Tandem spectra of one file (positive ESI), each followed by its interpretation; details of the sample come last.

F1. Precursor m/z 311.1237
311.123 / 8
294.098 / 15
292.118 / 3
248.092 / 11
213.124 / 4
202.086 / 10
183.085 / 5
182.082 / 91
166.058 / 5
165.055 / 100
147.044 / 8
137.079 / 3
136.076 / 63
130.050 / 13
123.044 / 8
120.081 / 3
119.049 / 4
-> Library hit: Glutamyltyrosine; C14H18N2O6; [M+H]+; NC(CCC(O)=NC(Cc1ccc(O)cc1)C(=O)O)C(=O)O. Belongs to Carboxylic acids and derivatives. Observed at 0.6 min.
Annotated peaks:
311.123 C14H19N2O6+ precursor
294.098 C14H16NO6+
248.092 C13H14NO4+
202.086 C12H12NO2+
182.082 C9H12NO3+
165.055 C9H9O3+
147.044 C9H7O2+
136.076 C8H10NO+ tyrosine immonium
130.050 C5H8NO3+
123.044 C7H7O2+
119.049 C8H7O+

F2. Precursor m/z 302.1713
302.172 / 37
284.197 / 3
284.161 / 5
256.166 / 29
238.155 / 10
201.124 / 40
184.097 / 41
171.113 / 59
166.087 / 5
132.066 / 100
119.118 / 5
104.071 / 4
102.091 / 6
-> Composition C13H24N3O5+; not identified further. Class: Carboxylic acids and derivatives. (p = 0.98). Observed at 0.6 min.
Annotated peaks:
302.172 C13H24N3O5+ precursor
284.161 C13H22N3O4+
256.166 C12H22N3O3+
238.155 C12H20N3O2+
201.124 C9H17N2O3+
184.097 C9H14NO3+
171.113 C8H15N2O2+
166.087 C9H12NO2+
132.066 C5H10NO3+
119.118 C5H15N2O+
104.071 C4H10NO2+
102.091 C5H12NO+

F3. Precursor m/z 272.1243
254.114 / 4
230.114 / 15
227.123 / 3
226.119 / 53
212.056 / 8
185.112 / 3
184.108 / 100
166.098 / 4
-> C11H18N3O5+; most likely C11H17N3O5 as [M+H]+. No structure assigned. Class: Carboxylic acids and derivatives. (p = 0.98). Observed at 0.6 min.
Annotated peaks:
230.114 C9H16N3O4+
226.119 C10H16N3O3+
212.056 C9H10NO5+
184.108 C8H14N3O2+

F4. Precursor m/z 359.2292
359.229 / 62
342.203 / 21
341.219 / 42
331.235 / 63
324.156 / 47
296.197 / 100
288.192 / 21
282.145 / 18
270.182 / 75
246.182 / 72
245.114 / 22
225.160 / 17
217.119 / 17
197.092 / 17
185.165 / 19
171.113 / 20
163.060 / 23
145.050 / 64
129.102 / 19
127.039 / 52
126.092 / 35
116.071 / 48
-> C16H31N4O5+; most likely C16H30N4O5 as [M+H]+. No structure assigned. (p = 0.84). Observed at 0.6 min.
Annotated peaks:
359.229 C16H31N4O5+ precursor
342.203 C16H28N3O5+
341.219 C16H29N4O4+
331.235 C15H31N4O4+
296.197 C15H26N3O3+
288.192 C13H26N3O4+
282.145 C13H20N3O4+
270.182 C13H24N3O3+
246.182 C11H24N3O3+
245.114 C10H17N2O5+
225.160 C12H21N2O2+
217.119 C9H17N2O4+
197.092 C9H13N2O3+
185.165 C10H21N2O+
171.113 C8H15N2O2+
163.060 C6H11O5+
145.050 C6H9O4+
129.102 C6H13N2O+
127.039 C6H7O3+
126.092 C7H12NO+
116.071 C5H10NO2+

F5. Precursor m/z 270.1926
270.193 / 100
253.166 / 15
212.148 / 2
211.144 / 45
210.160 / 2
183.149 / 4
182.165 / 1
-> C12H24N5O2+; most likely C12H23N5O2 as [M+H]+. No structure assigned. Class: Carboxylic acids and derivatives. (p = 0.99). Observed at 0.8 min.
Annotated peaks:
270.193 C12H24N5O2+ precursor
253.166 C12H21N4O2+
211.144 C11H19N2O2+
210.160 C11H20N3O+
183.149 C10H19N2O+
Structure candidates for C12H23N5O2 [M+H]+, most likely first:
cyclo(L-Leu-Arg), CC(C)CC1NC(=O)C(CCCNC(=N)N)NC1=O 0.43
CCC(C)C1NC(=O)C(CCCNC(=N)N)NC1=O (in silico) 0.04
other 0.53

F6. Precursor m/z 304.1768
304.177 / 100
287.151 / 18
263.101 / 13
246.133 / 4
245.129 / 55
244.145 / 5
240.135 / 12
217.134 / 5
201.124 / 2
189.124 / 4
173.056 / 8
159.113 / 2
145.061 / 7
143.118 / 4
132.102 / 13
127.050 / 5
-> C15H22N5O2+; most likely C15H21N5O2 as [M+H]+. No structure assigned. Class: Carboxylic acids and derivatives. (p = 0.94). Observed at 0.9 min.
Annotated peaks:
304.177 C15H22N5O2+ precursor
287.151 C15H19N4O2+
245.129 C14H17N2O2+
244.145 C14H18N3O+
217.134 C13H17N2O+
143.118 C7H15N2O+
132.102 C6H14NO2+
127.050 C5H7N2O2+
Structure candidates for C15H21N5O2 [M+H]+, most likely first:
N=C(N)NCCCC1NC(=O)C(Cc2ccccc2)NC1=O 0.45
other 0.55

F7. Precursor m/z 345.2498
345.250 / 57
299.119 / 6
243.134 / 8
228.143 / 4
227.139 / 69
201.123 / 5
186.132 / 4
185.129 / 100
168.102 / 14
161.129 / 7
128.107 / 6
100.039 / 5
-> C16H33N4O4+; most likely C16H32N4O4 as [M+H]+. No structure assigned. (p = 0.96). Observed at 1.0 min.
Annotated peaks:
345.250 C16H33N4O4+ precursor
243.134 C11H19N2O4+
227.139 C11H19N2O3+
201.123 C9H17N2O3+
185.129 C9H17N2O2+
168.102 C9H14NO2+
161.129 C7H17N2O2+
128.107 C7H14NO+
100.039 C4H6NO2+
Structure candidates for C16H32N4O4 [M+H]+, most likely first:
CC(=O)NCCCCCNC(=O)CCC(=O)N(O)CCCCCN (in silico) 0.19
other 0.81

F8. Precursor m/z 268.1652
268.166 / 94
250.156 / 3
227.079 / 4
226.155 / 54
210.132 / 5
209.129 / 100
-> C13H22N3O3+; most likely C13H21N3O3 as [M+H]+. No structure assigned. Class: Carboxylic acids and derivatives. (p = 0.94). Observed at 1.1 min.
Annotated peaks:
268.166 C13H22N3O3+ precursor
226.155 C11H20N3O2+
209.129 C11H17N2O2+
Structure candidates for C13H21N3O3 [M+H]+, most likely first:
CC(=O)NCCCCC1NC(=O)C2CCCN2C1=O (in silico) 0.21
other 0.79

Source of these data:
Source: Streptomyces sp.
MS platform: Q Exactive
This injection: time: 14 days; extract: methanol; method: C18 reversed phase, positive mode DDA, Q Exactive; medium: ISP-2 agar; material: culture extract
Project: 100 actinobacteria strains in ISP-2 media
